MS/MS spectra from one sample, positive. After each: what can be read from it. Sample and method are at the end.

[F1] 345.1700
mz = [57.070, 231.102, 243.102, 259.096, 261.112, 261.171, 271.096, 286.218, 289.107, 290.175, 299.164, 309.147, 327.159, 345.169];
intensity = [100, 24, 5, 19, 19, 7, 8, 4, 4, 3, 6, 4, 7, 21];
assignment = ["C4H9+", "C14H15O3+", "C15H15O3+", "C15H15O4+", "C15H17O4+", "", "C16H15O4+", "", "C16H17O5+", "", "C19H23O3+", "", "C20H23O4+", "C20H25O5+ precursor"]
ID: Ion formula C20H25O5+; adduct and structure open. It comes off at 4.7 min.

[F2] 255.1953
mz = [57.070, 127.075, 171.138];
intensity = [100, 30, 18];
assignment = ["C4H9+", "C7H11O2+", "C10H19O2+"]
ID: Ion formula C15H27O3+; adduct and structure open. It comes off at 4.8 min.

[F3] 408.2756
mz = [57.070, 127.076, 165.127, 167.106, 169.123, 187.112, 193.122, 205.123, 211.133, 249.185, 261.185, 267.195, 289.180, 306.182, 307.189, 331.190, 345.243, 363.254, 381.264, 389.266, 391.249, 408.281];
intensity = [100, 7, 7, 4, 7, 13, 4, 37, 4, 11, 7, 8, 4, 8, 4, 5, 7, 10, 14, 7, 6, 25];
assignment = ["C4H9+", "C7H11O2+", "C11H17O+", "C10H15O2+", "C10H17O2+", "C13H15O+", "", "C13H17O2+", "", "C16H25O2+", "C17H25O2+", "C16H27O3+", "", "", "", "C20H27O4+", "C22H33O3+", "C22H35O4+", "C22H37O5+", "", "C23H35O5+", ""]
ID: Ion formula probably C23H38NO5+. It comes off at 4.7 min.

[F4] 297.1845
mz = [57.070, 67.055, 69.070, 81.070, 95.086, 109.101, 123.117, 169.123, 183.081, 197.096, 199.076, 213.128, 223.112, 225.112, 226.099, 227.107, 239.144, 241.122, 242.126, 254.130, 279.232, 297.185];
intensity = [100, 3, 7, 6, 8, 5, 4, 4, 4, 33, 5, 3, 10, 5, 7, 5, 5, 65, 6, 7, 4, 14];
assignment = ["C4H9+", "", "C5H9+", "C6H9+", "C7H11+", "C8H13+", "", "C10H17O2+", "", "C14H13O+", "C13H11O2+", "", "C16H15O+", "", "", "C15H15O2+", "C17H19O+", "C16H17O2+", "", "", "", "C20H25O2+ precursor"]
ID: Ion formula probably C20H25O2+. It comes off at 4.7 min.

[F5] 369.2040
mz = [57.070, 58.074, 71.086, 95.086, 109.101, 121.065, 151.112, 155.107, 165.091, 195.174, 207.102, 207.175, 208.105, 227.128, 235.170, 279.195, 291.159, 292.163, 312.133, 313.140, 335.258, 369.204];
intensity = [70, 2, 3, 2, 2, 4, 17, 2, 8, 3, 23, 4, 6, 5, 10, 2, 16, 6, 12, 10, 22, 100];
assignment = ["C4H9+", "", "C5H11+", "", "", "C8H9O+", "C10H15O+", "", "C10H13O2+", "", "C12H15O3+", "C14H23O+", "", "C12H19O4+", "C15H23O2+", "", "C17H23O4+", "", "C17H21NaO4+•", "C17H22NaO4+", "", "C21H30NaO4+ precursor"]
ID: Ion C21H30NaO4+, likely [M+Na]+ of C21H30O4; structure open. It comes off at 4.8 min.

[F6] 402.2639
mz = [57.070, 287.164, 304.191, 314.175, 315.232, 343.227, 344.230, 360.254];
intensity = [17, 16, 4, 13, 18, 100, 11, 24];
assignment = ["C4H9+", "C18H23O3+", "C18H26NO3+", "C19H24NO3+", "C21H31O2+", "C22H31O3+", "", "C22H34NO3+"]
ID: Ion formula probably C24H36NO4+. It comes off at 4.8 min.

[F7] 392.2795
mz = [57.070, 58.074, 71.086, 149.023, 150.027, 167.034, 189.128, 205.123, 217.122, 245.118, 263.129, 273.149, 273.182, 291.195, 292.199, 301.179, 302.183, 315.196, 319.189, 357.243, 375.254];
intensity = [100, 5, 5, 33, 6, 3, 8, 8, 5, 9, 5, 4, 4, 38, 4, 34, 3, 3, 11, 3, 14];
assignment = ["C4H9+", "", "C5H11+", "C8H5O3+", "", "", "C13H17O+", "C13H17O2+", "C14H17O2+", "", "C15H19O4+", "", "", "C18H27O3+", "", "", "", "", "C19H27O4+", "", "C23H35O4+"]
ID: Ion C23H38NO4+, likely [M+NH4]+ of C23H34O4; structure open. It comes off at 4.7 min.

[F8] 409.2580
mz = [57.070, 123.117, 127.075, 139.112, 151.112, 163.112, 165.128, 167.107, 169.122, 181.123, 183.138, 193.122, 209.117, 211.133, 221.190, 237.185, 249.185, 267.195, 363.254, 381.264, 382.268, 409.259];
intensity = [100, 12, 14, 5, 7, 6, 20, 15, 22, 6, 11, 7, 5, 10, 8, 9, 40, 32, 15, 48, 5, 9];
assignment = ["C4H9+", "C9H15+", "C7H11O2+", "C9H15O+", "C10H15O+", "C11H15O+", "C11H17O+", "C10H15O2+", "C10H17O2+", "C11H17O2+", "C11H19O2+", "C12H17O2+", "C12H17O3+", "C12H19O3+", "C15H25O+", "C15H25O2+", "C16H25O2+", "C16H27O3+", "C22H35O4+", "C22H37O5+", "", "C23H37O6+ precursor"]
ID: Ion formula C23H37O6+; adduct and structure open. It comes off at 4.7 min.

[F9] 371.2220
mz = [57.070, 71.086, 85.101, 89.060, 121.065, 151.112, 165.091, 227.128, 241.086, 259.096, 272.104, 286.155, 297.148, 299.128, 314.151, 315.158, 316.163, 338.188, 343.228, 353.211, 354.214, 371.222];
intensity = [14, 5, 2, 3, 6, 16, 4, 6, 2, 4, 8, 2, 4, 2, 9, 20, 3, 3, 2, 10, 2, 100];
assignment = ["C4H9+", "C5H11+", "C6H13+", "", "C8H9O+", "C10H15O+", "C10H13O2+", "C12H19O4+", "C15H13O3+", "C15H15O4+", "C16H16O4+•", "", "C19H21O3+", "C18H19O4+", "C19H22O4+•", "C19H23O4+", "", "C22H26O3+•", "C22H31O3+", "C23H29O3+", "", "C23H31O4+ precursor"]
ID: Ion formula C23H31O4+; adduct and structure open. It comes off at 4.8 min.

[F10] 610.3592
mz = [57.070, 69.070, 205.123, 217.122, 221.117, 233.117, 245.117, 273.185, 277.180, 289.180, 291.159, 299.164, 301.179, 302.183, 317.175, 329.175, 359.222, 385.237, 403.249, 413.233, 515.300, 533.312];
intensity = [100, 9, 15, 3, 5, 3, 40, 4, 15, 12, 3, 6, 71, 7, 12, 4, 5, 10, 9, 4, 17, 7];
assignment = ["C4H9+", "C5H9+", "C13H17O2+", "", "C13H17O3+", "", "C15H17O3+", "C18H25O2+", "C17H25O3+", "C18H25O3+", "", "C19H23O3+", "C19H25O3+", "", "C19H25O4+", "", "C22H31O4+", "C24H33O4+", "C24H35O5+", "", "C30H43O7+", "C30H45O8+"]
ID: Ion C32H52NO10+, likely [M+NH4]+ of C32H48O10; structure open. It comes off at 4.7 min.

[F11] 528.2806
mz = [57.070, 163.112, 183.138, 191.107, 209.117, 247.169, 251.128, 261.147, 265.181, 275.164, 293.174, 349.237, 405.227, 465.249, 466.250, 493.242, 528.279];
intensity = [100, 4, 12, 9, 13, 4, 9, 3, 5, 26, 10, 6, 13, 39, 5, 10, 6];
assignment = ["C4H9+", "", "C11H19O2+", "C12H15O2+", "C12H17O3+", "", "C14H19O4+", "", "C16H25O3+", "C17H23O3+", "C17H25O4+", "C21H33O4+", "C23H33O6+", "C25H37O8+", "", "C26H37O9+", "C26H42NO10+ precursor"]
ID: Ion C26H42NO10+, likely [M+NH4]+ of C26H38O10; structure open. It comes off at 4.7 min.

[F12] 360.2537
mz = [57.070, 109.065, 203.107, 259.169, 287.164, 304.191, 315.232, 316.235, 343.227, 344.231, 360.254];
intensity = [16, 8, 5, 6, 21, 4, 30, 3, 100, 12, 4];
assignment = ["C4H9+", "C7H9O+", "C13H15O2+", "C17H23O2+", "C18H23O3+", "", "C21H31O2+", "", "C22H31O3+", "", "C22H34NO3+ precursor"]
ID: Ion formula C22H34NO3+; adduct and structure open. It comes off at 4.7 min.

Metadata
Source given for the study: environmental samples
Mass spectrometer: Q Exactive
Preparation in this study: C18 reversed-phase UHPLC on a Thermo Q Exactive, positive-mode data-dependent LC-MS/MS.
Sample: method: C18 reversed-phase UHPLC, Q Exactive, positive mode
Study: EMP 500 Metabolomics
Tags: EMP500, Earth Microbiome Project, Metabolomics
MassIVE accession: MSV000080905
